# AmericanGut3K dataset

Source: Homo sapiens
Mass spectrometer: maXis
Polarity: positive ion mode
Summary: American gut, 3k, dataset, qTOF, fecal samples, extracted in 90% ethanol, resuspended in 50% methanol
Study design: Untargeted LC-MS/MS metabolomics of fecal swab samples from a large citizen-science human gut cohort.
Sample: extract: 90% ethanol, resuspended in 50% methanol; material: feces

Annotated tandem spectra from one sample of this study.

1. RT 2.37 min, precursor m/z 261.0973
1) 89.0587 (36)
2) 111.0070 (78) "C5H3O3+ (C6H14O4 lost)"
3) 120.0781 (69)
4) 139.0026 (476)
5) 140.0058 (114)
6) 157.0131 (169) "C6H5O5+ (C5H12O2 lost)"
7) 158.0143 (51)
8) 183.0775 (76)
9) 185.0430 (67) "C8H9O5+ (C3H8O2 lost)"
10) 197.0466 (156)
11) 223.0585 (39)
12) 243.0859 (999) "C11H15O6+ (H2O lost)"
13) 244.0770 (45)
14) 261.0971 (131) "precursor"
ID: Likely formula C11H16O7 ([M+H]+, ion C11H17O7+).

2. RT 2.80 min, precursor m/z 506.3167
1) 87.0431 (313) "C4H7O2+"
2) 89.0597 (283) "C4H9O2+"
3) 103.0388 (999) "C4H7O3+"
4) 131.0723 (168)
5) 133.0853 (294)
6) 327.2016 (152) "C14H31O8+ (C7H17NO4 lost)"
7) 371.2355 (163)
8) 415.2505 (318) "C18H39O10+ (C3H9NO2 lost)"
9) 427.2491 (192)
10) 441.2323 (276)
11) 451.2198 (159)
12) 487.2368 (513)
13) 504.2692 (775)
14) 506.3139 (562) "precursor"
ID: Likely formula C21H44O12 ([M+NH4]+, ion C21H48NO12+).

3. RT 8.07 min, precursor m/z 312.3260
1) 88.0755 (42) "C4H10NO+"
2) 89.0789 (6)
3) 270.2775 (10) "C17H36NO+ (C3H6 lost)"
4) 310.3133 (6)
5) 312.3266 (999) "precursor"
ID: Composition C20H42NO+; not identified further.

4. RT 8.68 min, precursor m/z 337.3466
1) 81.0687 (77) "C6H9+"
2) 83.0856 (45) "C6H11+"
3) 85.1004 (53) "C6H13+"
4) 95.0847 (62) "C7H11+"
5) 97.1010 (64) "C7H13+"
6) 109.1015 (62) "C8H13+"
7) 111.1168 (22) "C8H15+"
8) 113.1311 (27)
9) 123.1185 (36)
10) 267.2690 (46) "C18H35O+ (C5H10 lost)"
11) 303.3030 (32) "C22H39+ (CH6O lost)"
12) 319.3357 (24) "C23H43+ (H2O lost)"
13) 321.3106 (60)
14) 337.3473 (999) "precursor"
ID: Composition C23H45O+; not identified further.
